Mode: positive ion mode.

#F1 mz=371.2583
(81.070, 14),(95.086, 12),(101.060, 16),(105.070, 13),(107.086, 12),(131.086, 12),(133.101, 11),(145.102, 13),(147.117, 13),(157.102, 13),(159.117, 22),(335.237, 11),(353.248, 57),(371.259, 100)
Composition C24H35O3+; not identified further. Likely class: Steroids and steroid derivatives. Confidence 1.00. Elutes at 253 s.
Peak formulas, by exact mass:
- 81.070 C6H9+
- 95.086 C7H11+
- 101.060 C5H9O2+
- 105.070 C8H9+
- 107.086 C8H11+
- 131.086 C10H11+
- 133.101 C10H13+
- 145.102 C11H13+
- 147.117 C11H15+
- 157.102 C12H13+
- 159.117 C12H15+
- 335.237 C24H31O+ (loss of 2 H2O)
- 353.248 C24H33O2+ (loss of H2O)
- 371.259 C24H35O3+ (precursor)

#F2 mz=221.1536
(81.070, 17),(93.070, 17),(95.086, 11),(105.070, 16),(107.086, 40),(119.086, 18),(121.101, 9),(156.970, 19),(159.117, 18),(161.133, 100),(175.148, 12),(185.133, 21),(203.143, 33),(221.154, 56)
Composition C14H21O2+; not identified further. Confidence 1.00. Elutes at 310 s.
Peak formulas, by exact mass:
- 81.070 C6H9+ (loss of C8H12O2)
- 93.070 C7H9+ (loss of C7H12O2)
- 95.086 C7H11+ (loss of C7H10O2)
- 105.070 C8H9+ (loss of C6H12O2)
- 107.086 C8H11+ (loss of C6H10O2)
- 119.086 C9H11+ (loss of C5H10O2)
- 121.101 C9H13+ (loss of C5H8O2)
- 159.117 C12H15+ (loss of C2H6O2)
- 161.133 C12H17+ (loss of C2H4O2)
- 175.148 C13H19+ (loss of CH2O2)
- 185.133 C14H17+ (loss of 2 H2O)
- 203.143 C14H19O+ (loss of H2O)
- 221.154 C14H21O2+ (precursor)

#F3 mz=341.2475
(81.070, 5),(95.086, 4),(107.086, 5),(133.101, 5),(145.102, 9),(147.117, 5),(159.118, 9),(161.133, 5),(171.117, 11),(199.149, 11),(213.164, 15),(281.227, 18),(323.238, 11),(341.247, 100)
Composition C23H33O2+; not identified further. Likely class: Steroids and steroid derivatives. Confidence 1.00. Elutes at 275 s.
Peak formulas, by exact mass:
- 81.070 C6H9+
- 95.086 C7H11+
- 107.086 C8H11+
- 133.101 C10H13+
- 145.102 C11H13+ (loss of C12H20O2)
- 147.117 C11H15+ (loss of C12H18O2)
- 159.118 C12H15+ (loss of C11H18O2)
- 161.133 C12H17+ (loss of C11H16O2)
- 171.117 C13H15+ (loss of C10H18O2)
- 199.149 C15H19+ (loss of C8H14O2)
- 213.164 C16H21+ (loss of C7H12O2)
- 281.227 C21H29+ (loss of C2H4O2)
- 323.238 C23H31O+ (loss of H2O)
- 341.247 C23H33O2+ (precursor)

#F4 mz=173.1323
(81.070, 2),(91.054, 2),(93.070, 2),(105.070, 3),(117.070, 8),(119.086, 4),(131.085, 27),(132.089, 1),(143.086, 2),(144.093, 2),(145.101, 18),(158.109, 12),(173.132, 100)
Composition C13H17+; not identified further. Confidence 1.00. Elutes at 270 s.
Peak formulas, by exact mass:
- 81.070 C6H9+ (loss of C7H8)
- 91.054 C7H7+ (loss of C6H10)
- 93.070 C7H9+ (loss of C6H8)
- 105.070 C8H9+ (loss of C5H8)
- 117.070 C9H9+ (loss of C4H8)
- 119.086 C9H11+ (loss of C4H6)
- 131.085 C10H11+ (loss of C3H6)
- 143.086 C11H11+ (loss of C2H6)
- 145.101 C11H13+ (loss of C2H4)
- 158.109 C12H14+•
- 173.132 C13H17+ (precursor)

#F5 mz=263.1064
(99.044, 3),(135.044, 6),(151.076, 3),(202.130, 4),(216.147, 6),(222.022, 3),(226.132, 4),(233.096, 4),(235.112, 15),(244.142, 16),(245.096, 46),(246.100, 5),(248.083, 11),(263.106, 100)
Composition C18H15O2+; not identified further. Confidence 0.99. Elutes at 256 s.
Peak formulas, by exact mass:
- 99.044 C5H7O2+ (loss of C13H8)
- 135.044 C8H7O2+ (loss of C10H8)
- 233.096 C17H13O+ (loss of CH2O)
- 235.112 C17H15O+ (loss of CO)
- 245.096 C18H13O+ (loss of H2O)
- 248.083 C17H12O2+•
- 263.106 C18H15O2+ (precursor)

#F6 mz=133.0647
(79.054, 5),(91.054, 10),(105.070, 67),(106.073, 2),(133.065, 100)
Composition C9H9O+; not identified further. Confidence 1.00. Elutes at 251 s.
Peak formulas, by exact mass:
- 79.054 C6H7+ (loss of C3H2O)
- 91.054 C7H7+ (loss of C2H2O)
- 105.070 C8H9+ (loss of CO)
- 133.065 C9H9O+ (precursor)

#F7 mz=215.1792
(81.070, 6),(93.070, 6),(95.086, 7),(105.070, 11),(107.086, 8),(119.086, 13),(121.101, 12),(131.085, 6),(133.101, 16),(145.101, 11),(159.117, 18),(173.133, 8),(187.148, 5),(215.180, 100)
Composition C16H23+; not identified further. Confidence 1.00. Elutes at 306 s.
Peak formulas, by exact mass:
- 81.070 C6H9+ (loss of C10H14)
- 93.070 C7H9+ (loss of C9H14)
- 95.086 C7H11+ (loss of C9H12)
- 105.070 C8H9+ (loss of C8H14)
- 107.086 C8H11+ (loss of C8H12)
- 119.086 C9H11+ (loss of C7H12)
- 121.101 C9H13+ (loss of C7H10)
- 131.085 C10H11+ (loss of C6H12)
- 133.101 C10H13+ (loss of C6H10)
- 145.101 C11H13+ (loss of C5H10)
- 159.117 C12H15+ (loss of C4H8)
- 173.133 C13H17+ (loss of C3H6)
- 187.148 C14H19+ (loss of C2H4)
- 215.180 C16H23+ (precursor)

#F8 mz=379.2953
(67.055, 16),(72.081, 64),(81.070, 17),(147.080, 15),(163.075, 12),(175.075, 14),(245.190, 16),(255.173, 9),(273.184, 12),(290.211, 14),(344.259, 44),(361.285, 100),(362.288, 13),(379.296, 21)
C22H39N2O3+; most likely C22H38N2O3 as [M+H]+. No structure assigned. Confidence 0.89. Elutes at 276 s.
Peak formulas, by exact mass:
- 67.055 C5H7+
- 72.081 C4H10N+
- 81.070 C6H9+
- 147.080 C10H11O+
- 163.075 C10H11O2+
- 175.075 C11H11O2+
- 245.190 C17H25O+ (loss of C5H14N2O2)
- 290.211 C18H28NO2+ (loss of C4H11NO)
- 344.259 C22H34NO2+ (loss of H2O + NH3)
- 361.285 C22H37N2O2+ (loss of H2O)
- 379.296 C22H39N2O3+ (precursor)

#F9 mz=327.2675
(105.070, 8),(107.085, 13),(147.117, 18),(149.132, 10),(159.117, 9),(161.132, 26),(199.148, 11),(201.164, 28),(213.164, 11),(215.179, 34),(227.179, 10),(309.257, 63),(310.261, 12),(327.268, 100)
Composition C23H35O+; not identified further. Likely class: Steroids and steroid derivatives. Confidence 1.00. Elutes at 325 s.
Ranked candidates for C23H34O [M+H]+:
- C=C1C=CCC23CCC4C(CCC5CC(O)CCC54C)C2CCC13: 7%
- C#CC(C)C1CCC2C3CC=C4CC(O)CCC4(C)C3CCC12C: 6%
- CC1CC(O)CC2CCC3=C4CCC5CCCCC5C4=CCC3C12: 3%
- other: 84%
Peak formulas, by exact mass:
- 105.070 C8H9+
- 107.085 C8H11+
- 147.117 C11H15+ (loss of C12H20O)
- 149.132 C11H17+ (loss of C12H18O)
- 159.117 C12H15+ (loss of C11H20O)
- 161.132 C12H17+ (loss of C11H18O)
- 199.148 C15H19+ (loss of C8H16O)
- 201.164 C15H21+ (loss of C8H14O)
- 213.164 C16H21+ (loss of C7H14O)
- 215.179 C16H23+ (loss of C7H12O)
- 227.179 C17H23+ (loss of C6H12O)
- 309.257 C23H33+ (loss of H2O)
- 327.268 C23H35O+ (precursor)

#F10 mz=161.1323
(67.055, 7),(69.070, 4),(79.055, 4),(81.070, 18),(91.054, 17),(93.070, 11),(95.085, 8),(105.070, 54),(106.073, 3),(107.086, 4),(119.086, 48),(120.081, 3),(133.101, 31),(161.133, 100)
Composition C12H17+; not identified further. Confidence 0.99. Elutes at 310 s.
Peak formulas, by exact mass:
- 67.055 C5H7+ (loss of C7H10)
- 69.070 C5H9+ (loss of C7H8)
- 79.055 C6H7+ (loss of C6H10)
- 81.070 C6H9+ (loss of C6H8)
- 91.054 C7H7+ (loss of C5H10)
- 93.070 C7H9+ (loss of C5H8)
- 95.085 C7H11+ (loss of C5H6)
- 105.070 C8H9+ (loss of C4H8)
- 107.086 C8H11+ (loss of C4H6)
- 119.086 C9H11+ (loss of C3H6)
- 133.101 C10H13+ (loss of C2H4)
- 161.133 C12H17+ (precursor)

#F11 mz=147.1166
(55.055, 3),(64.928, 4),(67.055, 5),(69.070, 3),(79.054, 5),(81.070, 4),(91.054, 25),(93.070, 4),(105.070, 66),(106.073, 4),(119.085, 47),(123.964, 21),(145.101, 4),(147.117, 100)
Composition C11H15+; not identified further. Confidence 1.00. Elutes at 308 s.
Peak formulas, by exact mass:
- 55.055 C4H7+ (loss of C7H8)
- 67.055 C5H7+ (loss of C6H8)
- 79.054 C6H7+ (loss of C5H8)
- 81.070 C6H9+ (loss of C5H6)
- 91.054 C7H7+ (loss of C4H8)
- 93.070 C7H9+ (loss of C4H6)
- 105.070 C8H9+ (loss of C3H6)
- 119.085 C9H11+ (loss of C2H4)
- 147.117 C11H15+ (precursor)

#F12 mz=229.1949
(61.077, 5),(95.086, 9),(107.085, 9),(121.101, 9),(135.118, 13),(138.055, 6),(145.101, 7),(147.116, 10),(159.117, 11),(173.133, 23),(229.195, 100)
Composition C17H25+; not identified further. Confidence 0.93. Elutes at 321 s.
Ranked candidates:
- CC1=C2CC(O)(C3=C(C)CCC3)CC(C)C2CC1 as [M+H-H2O]+: 7%
- 1-(2,6,10-trimethylcyclododeca-2,5,9-trien-1-yl)ethanone, CC(=O)C1CCC(C)=CCCC(C)=CCC=C1C as [M+H-H2O]+: 7%
- CC=CC=C(C)C=CC1=C(C)CC(O)CC1(C)C as [M+H-H2O]+: 7%
- C=C1CC2C=CC3(CC(C)CC13)C1C2C1(C)C as [M+H]+: 4%
- CC=CC=C(C)C=CC1=C(C)C=CCC1(C)C as [M+H]+ (in silico): 3%
- other: 72%
Peak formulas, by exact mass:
- 95.086 C7H11+ (loss of C10H14)
- 107.085 C8H11+ (loss of C9H14)
- 121.101 C9H13+ (loss of C8H12)
- 135.118 C10H15+ (loss of C7H10)
- 145.101 C11H13+ (loss of C6H12)
- 147.116 C11H15+ (loss of C6H10)
- 159.117 C12H15+ (loss of C5H10)
- 173.133 C13H17+ (loss of C4H8)
- 229.195 C17H25+ (precursor)

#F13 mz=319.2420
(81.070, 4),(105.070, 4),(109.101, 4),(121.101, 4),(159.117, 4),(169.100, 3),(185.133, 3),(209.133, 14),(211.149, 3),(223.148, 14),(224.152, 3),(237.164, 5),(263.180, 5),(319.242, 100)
Best ion formula, uncertain: C24H31+. Confidence 0.84. Elutes at 318 s.
Peak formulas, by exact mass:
- 81.070 C6H9+
- 105.070 C8H9+
- 109.101 C8H13+
- 121.101 C9H13+ (loss of C15H18)
- 159.117 C12H15+ (loss of C12H16)
- 185.133 C14H17+ (loss of C10H14)
- 209.133 C16H17+ (loss of C8H14)
- 211.149 C16H19+ (loss of C8H12)
- 223.148 C17H19+ (loss of C7H12)
- 237.164 C18H21+ (loss of C6H10)
- 263.180 C20H23+ (loss of C4H8)
- 319.242 C24H31+ (precursor)

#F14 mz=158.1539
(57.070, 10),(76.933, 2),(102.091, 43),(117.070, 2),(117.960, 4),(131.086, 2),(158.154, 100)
C9H20NO+; most likely C9H19NO as [M+H]+. No structure assigned. Confidence 0.97. Elutes at 276 s.
Peak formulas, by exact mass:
- 57.070 C4H9+ (loss of C5H11NO)
- 102.091 C5H12NO+ (loss of C4H8)
- 158.154 C9H20NO+ (precursor)

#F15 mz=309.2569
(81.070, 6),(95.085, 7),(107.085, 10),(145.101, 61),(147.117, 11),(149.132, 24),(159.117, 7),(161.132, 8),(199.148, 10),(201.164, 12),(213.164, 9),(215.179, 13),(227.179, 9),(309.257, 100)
Composition C23H33+; not identified further. May be an in-source fragment. Confidence 0.96. Elutes at 325 s.
Peak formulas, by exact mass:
- 81.070 C6H9+
- 95.085 C7H11+
- 107.085 C8H11+
- 145.101 C11H13+ (loss of C12H20)
- 147.117 C11H15+ (loss of C12H18)
- 149.132 C11H17+ (loss of C12H16)
- 159.117 C12H15+ (loss of C11H18)
- 161.132 C12H17+ (loss of C11H16)
- 199.148 C15H19+ (loss of C8H14)
- 201.164 C15H21+ (loss of C8H12)
- 213.164 C16H21+ (loss of C7H12)
- 215.179 C16H23+ (loss of C7H10)
- 227.179 C17H23+ (loss of C6H10)
- 309.257 C23H33+ (precursor)

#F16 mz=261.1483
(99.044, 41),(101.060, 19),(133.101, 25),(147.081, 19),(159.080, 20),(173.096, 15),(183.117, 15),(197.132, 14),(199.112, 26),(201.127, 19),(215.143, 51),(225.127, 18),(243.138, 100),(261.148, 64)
C16H21O3+; most likely C16H20O3 as [M+H]+. No structure assigned. Confidence 0.81. Elutes at 257 s.
Ranked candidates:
- CC(O)C=CC1C=CC(=O)C1=CCCCCCC(=O)O as [M+H-H2O]+: 7%
- CC=CCC1C=CC(=O)C1=CCC1CCCC(=O)O1 as [M+H]+: 5%
- other: 88%
Peak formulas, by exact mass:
- 99.044 C5H7O2+ (loss of C11H14O)
- 101.060 C5H9O2+ (loss of C11H12O)
- 133.101 C10H13+ (loss of C6H8O3)
- 147.081 C10H11O+ (loss of C6H10O2)
- 159.080 C11H11O+ (loss of C5H10O2)
- 173.096 C12H13O+ (loss of C4H8O2)
- 183.117 C14H15+ (loss of C2H6O3)
- 197.132 C15H17+ (loss of CH2O2 + H2O)
- 199.112 C14H15O+ (loss of C2H6O2)
- 201.127 C14H17O+ (loss of C2H4O2)
- 215.143 C15H19O+ (loss of CH2O2)
- 225.127 C16H17O+ (loss of 2 H2O)
- 243.138 C16H19O2+ (loss of H2O)
- 261.148 C16H21O3+ (precursor)

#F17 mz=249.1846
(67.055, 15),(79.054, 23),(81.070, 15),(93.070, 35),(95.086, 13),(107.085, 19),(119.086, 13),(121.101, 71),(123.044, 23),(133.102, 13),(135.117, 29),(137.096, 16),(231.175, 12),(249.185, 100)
Composition C16H25O2+; not identified further. Confidence 1.00. Elutes at 267 s.
Peak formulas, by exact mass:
- 67.055 C5H7+ (loss of C11H18O2)
- 79.054 C6H7+ (loss of C10H18O2)
- 81.070 C6H9+ (loss of C10H16O2)
- 93.070 C7H9+ (loss of C9H16O2)
- 95.086 C7H11+ (loss of C9H14O2)
- 107.085 C8H11+ (loss of C8H14O2)
- 119.086 C9H11+ (loss of C7H14O2)
- 121.101 C9H13+ (loss of C7H12O2)
- 123.044 C7H7O2+ (loss of C9H18)
- 133.102 C10H13+ (loss of C6H12O2)
- 135.117 C10H15+ (loss of C6H10O2)
- 137.096 C9H13O+ (loss of C7H12O)
- 231.175 C16H23O+ (loss of H2O)
- 249.185 C16H25O2+ (precursor)

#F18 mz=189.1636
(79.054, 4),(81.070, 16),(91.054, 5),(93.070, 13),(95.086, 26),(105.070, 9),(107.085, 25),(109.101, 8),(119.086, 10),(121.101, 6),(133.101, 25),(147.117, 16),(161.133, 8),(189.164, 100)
Composition C14H21+; not identified further. Confidence 1.00. Elutes at 307 s.
Peak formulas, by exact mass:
- 79.054 C6H7+ (loss of C8H14)
- 81.070 C6H9+ (loss of C8H12)
- 91.054 C7H7+ (loss of C7H14)
- 93.070 C7H9+ (loss of C7H12)
- 95.086 C7H11+ (loss of C7H10)
- 105.070 C8H9+ (loss of C6H12)
- 107.085 C8H11+ (loss of C6H10)
- 109.101 C8H13+ (loss of C6H8)
- 119.086 C9H11+ (loss of C5H10)
- 121.101 C9H13+ (loss of C5H8)
- 133.101 C10H13+ (loss of C4H8)
- 147.117 C11H15+ (loss of C3H6)
- 161.133 C12H17+ (loss of C2H4)
- 189.164 C14H21+ (precursor)

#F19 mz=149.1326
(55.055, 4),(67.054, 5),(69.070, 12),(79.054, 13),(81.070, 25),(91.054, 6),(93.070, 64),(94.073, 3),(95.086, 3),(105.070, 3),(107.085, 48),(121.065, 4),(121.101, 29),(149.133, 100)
Composition C11H17+; not identified further. Confidence 1.00. Elutes at 265 s.
Peak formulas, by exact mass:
- 55.055 C4H7+ (loss of C7H10)
- 67.054 C5H7+ (loss of C6H10)
- 69.070 C5H9+ (loss of C6H8)
- 79.054 C6H7+ (loss of C5H10)
- 81.070 C6H9+ (loss of C5H8)
- 91.054 C7H7+ (loss of C4H10)
- 93.070 C7H9+ (loss of C4H8)
- 95.086 C7H11+ (loss of C4H6)
- 105.070 C8H9+ (loss of C3H8)
- 107.085 C8H11+ (loss of C3H6)
- 121.101 C9H13+ (loss of C2H4)
- 149.133 C11H17+ (precursor)

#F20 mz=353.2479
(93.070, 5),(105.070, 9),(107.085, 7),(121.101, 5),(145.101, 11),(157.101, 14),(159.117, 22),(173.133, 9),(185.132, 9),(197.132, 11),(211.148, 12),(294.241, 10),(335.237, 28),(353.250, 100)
Composition C24H33O2+; not identified further. Likely class: Steroids and steroid derivatives. Confidence 0.99. Elutes at 294 s.
Peak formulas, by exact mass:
- 93.070 C7H9+
- 105.070 C8H9+
- 107.085 C8H11+
- 121.101 C9H13+
- 145.101 C11H13+
- 157.101 C12H13+ (loss of C12H20O2)
- 159.117 C12H15+ (loss of C12H18O2)
- 173.133 C13H17+ (loss of C11H16O2)
- 185.132 C14H17+ (loss of C10H16O2)
- 197.132 C15H17+ (loss of C9H16O2)
- 211.148 C16H19+ (loss of C8H14O2)
- 335.237 C24H31O+ (loss of H2O)
- 353.250 C24H33O2+ (precursor)

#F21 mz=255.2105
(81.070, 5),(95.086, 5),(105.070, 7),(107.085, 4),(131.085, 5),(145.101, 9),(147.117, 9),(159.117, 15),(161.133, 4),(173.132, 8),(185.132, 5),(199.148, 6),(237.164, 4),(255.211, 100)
Composition C19H27+; not identified further. Likely class: Steroids and steroid derivatives. Confidence 1.00. Elutes at 270 s.
Ranked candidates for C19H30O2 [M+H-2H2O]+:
- CC12C=CCC1C1C(O)CC3CC(O)CCC3(C)C1CC2: 10%
- other: 90%
Peak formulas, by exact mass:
- 81.070 C6H9+ (loss of C13H18)
- 95.086 C7H11+ (loss of C12H16)
- 105.070 C8H9+ (loss of C11H18)
- 107.085 C8H11+ (loss of C11H16)
- 131.085 C10H11+ (loss of C9H16)
- 145.101 C11H13+ (loss of C8H14)
- 147.117 C11H15+ (loss of C8H12)
- 159.117 C12H15+ (loss of C7H12)
- 161.133 C12H17+ (loss of C7H10)
- 173.132 C13H17+ (loss of C6H10)
- 185.132 C14H17+ (loss of C5H10)
- 199.148 C15H19+ (loss of C4H8)
- 255.211 C19H27+ (precursor)

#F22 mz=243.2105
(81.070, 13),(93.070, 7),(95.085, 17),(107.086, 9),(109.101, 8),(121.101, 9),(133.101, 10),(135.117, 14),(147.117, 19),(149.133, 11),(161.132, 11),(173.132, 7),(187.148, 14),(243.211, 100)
Composition C18H27+; not identified further. Confidence 1.00. Elutes at 307 s.
Peak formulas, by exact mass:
- 81.070 C6H9+ (loss of C12H18)
- 93.070 C7H9+ (loss of C11H18)
- 95.085 C7H11+ (loss of C11H16)
- 107.086 C8H11+ (loss of C10H16)
- 109.101 C8H13+ (loss of C10H14)
- 121.101 C9H13+ (loss of C9H14)
- 133.101 C10H13+ (loss of C8H14)
- 135.117 C10H15+ (loss of C8H12)
- 147.117 C11H15+ (loss of C7H12)
- 149.133 C11H17+ (loss of C7H10)
- 161.132 C12H17+ (loss of C6H10)
- 173.132 C13H17+ (loss of C5H10)
- 187.148 C14H19+ (loss of C4H8)
- 243.211 C18H27+ (precursor)

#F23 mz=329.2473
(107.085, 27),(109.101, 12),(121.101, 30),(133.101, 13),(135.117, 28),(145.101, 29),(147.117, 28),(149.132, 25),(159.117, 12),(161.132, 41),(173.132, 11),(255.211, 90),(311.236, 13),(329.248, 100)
Composition C22H33O2+; not identified further. Likely class: Steroids and steroid derivatives. Confidence 1.00. Elutes at 269 s.
Peak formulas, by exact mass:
- 107.085 C8H11+
- 109.101 C8H13+
- 121.101 C9H13+
- 133.101 C10H13+ (loss of C12H20O2)
- 135.117 C10H15+ (loss of C12H18O2)
- 145.101 C11H13+ (loss of C11H20O2)
- 147.117 C11H15+ (loss of C11H18O2)
- 149.132 C11H17+ (loss of C11H16O2)
- 159.117 C12H15+ (loss of C10H18O2)
- 161.132 C12H17+ (loss of C10H16O2)
- 173.132 C13H17+ (loss of C9H16O2)
- 255.211 C19H27+ (loss of C3H6O2)
- 311.236 C22H31O+ (loss of H2O)
- 329.248 C22H33O2+ (precursor)

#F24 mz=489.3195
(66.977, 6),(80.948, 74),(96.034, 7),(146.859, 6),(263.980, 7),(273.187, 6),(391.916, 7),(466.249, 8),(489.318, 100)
No confident match or formula. Elutes at 270 s.

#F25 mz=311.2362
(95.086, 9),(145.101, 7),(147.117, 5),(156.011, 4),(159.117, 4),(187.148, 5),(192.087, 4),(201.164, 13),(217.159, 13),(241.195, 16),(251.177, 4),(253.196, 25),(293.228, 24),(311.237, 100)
Composition C22H31O+; not identified further. Confidence 0.99. Elutes at 269 s.
Ranked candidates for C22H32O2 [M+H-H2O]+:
- CC(C=O)C1CCC2C3=CC=C4CC(O)CCC4(C)C3CCC21C: 30%
- CC#CC1(O)CCC2C3CCC4CC(=O)CCC4(C)C3CCC21C: 3%
- other: 67%
Peak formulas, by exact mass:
- 95.086 C7H11+
- 145.101 C11H13+ (loss of C11H18O)
- 147.117 C11H15+ (loss of C11H16O)
- 159.117 C12H15+ (loss of C10H16O)
- 187.148 C14H19+ (loss of C8H12O)
- 201.164 C15H21+ (loss of C7H10O)
- 217.159 C15H21O+ (loss of C7H10)
- 241.195 C18H25+ (loss of C4H6O)
- 253.196 C19H25+ (loss of C3H6O)
- 311.237 C22H31O+ (precursor)

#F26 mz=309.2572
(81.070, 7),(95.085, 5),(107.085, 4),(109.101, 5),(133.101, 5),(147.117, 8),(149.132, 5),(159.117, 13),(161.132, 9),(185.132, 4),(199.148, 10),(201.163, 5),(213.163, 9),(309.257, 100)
Composition C23H33+; not identified further. Another ion of the same compound would help confirm this. Confidence 0.97. Elutes at 271 s.
Peak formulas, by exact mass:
- 81.070 C6H9+
- 95.085 C7H11+
- 107.085 C8H11+
- 109.101 C8H13+
- 133.101 C10H13+ (loss of C13H20)
- 147.117 C11H15+ (loss of C12H18)
- 149.132 C11H17+ (loss of C12H16)
- 159.117 C12H15+ (loss of C11H18)
- 161.132 C12H17+ (loss of C11H16)
- 185.132 C14H17+ (loss of C9H16)
- 199.148 C15H19+ (loss of C8H14)
- 213.163 C16H21+ (loss of C7H12)
- 309.257 C23H33+ (precursor)

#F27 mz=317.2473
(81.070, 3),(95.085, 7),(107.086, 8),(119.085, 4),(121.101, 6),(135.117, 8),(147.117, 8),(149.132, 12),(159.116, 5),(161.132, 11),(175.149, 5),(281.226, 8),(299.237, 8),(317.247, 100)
C21H33O2+; most likely C21H32O2 as [M+H]+. No structure assigned. Likely class: Steroids and steroid derivatives. Confidence 0.93. Elutes at 304 s.
Ranked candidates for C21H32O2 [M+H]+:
- CC(=O)C1=CCC2C3CCC4CC(O)CCC4(C)C3CCC12C: 30%
- CC(=O)C1CC(=O)C2C3CCC4CCCCC4(C)C3CCC12C: 4%
- other: 66%
Peak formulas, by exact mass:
- 81.070 C6H9+
- 95.085 C7H11+
- 107.086 C8H11+
- 119.085 C9H11+ (loss of C12H22O2)
- 121.101 C9H13+ (loss of C12H20O2)
- 135.117 C10H15+ (loss of C11H18O2)
- 147.117 C11H15+ (loss of C10H18O2)
- 149.132 C11H17+ (loss of C10H16O2)
- 159.116 C12H15+ (loss of C9H18O2)
- 161.132 C12H17+ (loss of C9H16O2)
- 175.149 C13H19+ (loss of C8H14O2)
- 281.226 C21H29+ (loss of 2 H2O)
- 299.237 C21H31O+ (loss of H2O)
- 317.247 C21H33O2+ (precursor)

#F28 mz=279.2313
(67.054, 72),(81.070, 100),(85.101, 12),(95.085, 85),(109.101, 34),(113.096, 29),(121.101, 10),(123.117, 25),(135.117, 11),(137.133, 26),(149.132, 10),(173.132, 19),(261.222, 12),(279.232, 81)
Composition C18H31O2+; not identified further. Likely class: Fatty Acyls. Confidence 1.00. Elutes at 276 s.
Peak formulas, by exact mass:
- 67.054 C5H7+
- 81.070 C6H9+ (loss of C12H22O2)
- 85.101 C6H13+ (loss of C12H18O2)
- 95.085 C7H11+ (loss of C11H20O2)
- 109.101 C8H13+ (loss of C10H18O2)
- 113.096 C7H13O+ (loss of C11H18O)
- 121.101 C9H13+ (loss of C9H18O2)
- 123.117 C9H15+ (loss of C9H16O2)
- 135.117 C10H15+ (loss of C8H16O2)
- 137.133 C10H17+ (loss of C8H14O2)
- 149.132 C11H17+ (loss of C7H14O2)
- 261.222 C18H29O+ (loss of H2O)
- 279.232 C18H31O2+ (precursor)

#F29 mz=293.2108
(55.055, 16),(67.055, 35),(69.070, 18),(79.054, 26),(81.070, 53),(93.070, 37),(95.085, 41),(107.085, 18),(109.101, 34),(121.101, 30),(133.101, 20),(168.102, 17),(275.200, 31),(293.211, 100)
Composition C18H29O3+; not identified further. Likely class: Fatty Acyls. Confidence 1.00. Elutes at 256 s.
Peak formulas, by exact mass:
- 55.055 C4H7+
- 67.055 C5H7+
- 69.070 C5H9+
- 79.054 C6H7+
- 81.070 C6H9+
- 93.070 C7H9+
- 95.085 C7H11+ (loss of C11H18O3)
- 107.085 C8H11+ (loss of C10H18O3)
- 109.101 C8H13+ (loss of C10H16O3)
- 121.101 C9H13+ (loss of C9H16O3)
- 133.101 C10H13+ (loss of C8H16O3)
- 275.200 C18H27O2+ (loss of H2O)
- 293.211 C18H29O3+ (precursor)

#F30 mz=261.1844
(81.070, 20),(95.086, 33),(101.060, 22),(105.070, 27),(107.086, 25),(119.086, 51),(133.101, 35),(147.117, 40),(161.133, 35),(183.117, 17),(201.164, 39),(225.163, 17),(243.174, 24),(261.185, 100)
Composition C17H25O2+; not identified further. Confidence 1.00. Elutes at 306 s.
Peak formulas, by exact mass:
- 81.070 C6H9+ (loss of C11H16O2)
- 95.086 C7H11+ (loss of C10H14O2)
- 101.060 C5H9O2+ (loss of C12H16)
- 105.070 C8H9+ (loss of C9H16O2)
- 107.086 C8H11+ (loss of C9H14O2)
- 119.086 C9H11+ (loss of C8H14O2)
- 133.101 C10H13+ (loss of C7H12O2)
- 147.117 C11H15+ (loss of C6H10O2)
- 161.133 C12H17+ (loss of C5H8O2)
- 183.117 C14H15+ (loss of C3H10O2)
- 201.164 C15H21+ (loss of C2H4O2)
- 225.163 C17H21+ (loss of 2 H2O)
- 243.174 C17H23O+ (loss of H2O)
- 261.185 C17H25O2+ (precursor)

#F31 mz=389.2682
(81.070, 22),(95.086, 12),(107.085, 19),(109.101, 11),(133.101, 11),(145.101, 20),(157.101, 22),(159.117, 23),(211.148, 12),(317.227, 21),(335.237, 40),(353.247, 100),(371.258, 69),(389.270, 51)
Composition C24H37O4+; not identified further. Likely class: Steroids and steroid derivatives. Confidence 1.00. Elutes at 264 s.
Peak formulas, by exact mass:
- 81.070 C6H9+
- 95.086 C7H11+
- 107.085 C8H11+
- 109.101 C8H13+
- 133.101 C10H13+
- 145.101 C11H13+
- 157.101 C12H13+
- 159.117 C12H15+
- 211.148 C16H19+ (loss of C8H18O4)
- 317.227 C24H29+ (loss of H8O4)
- 335.237 C24H31O+ (loss of 3 H2O)
- 353.247 C24H33O2+ (loss of 2 H2O)
- 371.258 C24H35O3+ (loss of H2O)
- 389.270 C24H37O4+ (precursor)

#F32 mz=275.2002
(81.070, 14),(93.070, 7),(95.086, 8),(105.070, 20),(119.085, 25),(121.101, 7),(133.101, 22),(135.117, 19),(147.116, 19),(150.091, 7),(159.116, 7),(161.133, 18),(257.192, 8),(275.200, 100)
Composition C18H27O2+; not identified further. Likely class: Fatty Acyls. Confidence 1.00. Elutes at 270 s.
Peak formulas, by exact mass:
- 81.070 C6H9+ (loss of C12H18O2)
- 93.070 C7H9+ (loss of C11H18O2)
- 95.086 C7H11+ (loss of C11H16O2)
- 105.070 C8H9+ (loss of C10H18O2)
- 119.085 C9H11+ (loss of C9H16O2)
- 121.101 C9H13+ (loss of C9H14O2)
- 133.101 C10H13+ (loss of C8H14O2)
- 135.117 C10H15+ (loss of C8H12O2)
- 147.116 C11H15+ (loss of C7H12O2)
- 159.116 C12H15+ (loss of C6H12O2)
- 161.133 C12H17+ (loss of C6H10O2)
- 275.200 C18H27O2+ (precursor)

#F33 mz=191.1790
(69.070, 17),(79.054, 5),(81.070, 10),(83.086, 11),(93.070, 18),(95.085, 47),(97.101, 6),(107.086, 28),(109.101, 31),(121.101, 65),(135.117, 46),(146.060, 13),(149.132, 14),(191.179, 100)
Composition C14H23+; not identified further. Confidence 1.00. Elutes at 327 s.
Peak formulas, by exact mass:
- 69.070 C5H9+ (loss of C9H14)
- 79.054 C6H7+ (loss of C8H16)
- 81.070 C6H9+ (loss of C8H14)
- 83.086 C6H11+ (loss of C8H12)
- 93.070 C7H9+ (loss of C7H14)
- 95.085 C7H11+ (loss of C7H12)
- 97.101 C7H13+ (loss of C7H10)
- 107.086 C8H11+ (loss of C6H12)
- 109.101 C8H13+ (loss of C6H10)
- 121.101 C9H13+ (loss of C5H10)
- 135.117 C10H15+ (loss of C4H8)
- 149.132 C11H17+ (loss of C3H6)
- 191.179 C14H23+ (precursor)

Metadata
Organism or sample type: Rattus
Acquired on: Q Exactive
Preparation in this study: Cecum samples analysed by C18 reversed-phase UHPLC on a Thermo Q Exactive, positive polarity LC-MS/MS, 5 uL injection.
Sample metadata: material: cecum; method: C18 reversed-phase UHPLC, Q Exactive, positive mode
Dataset: SEED - Rat Cecum
MassIVE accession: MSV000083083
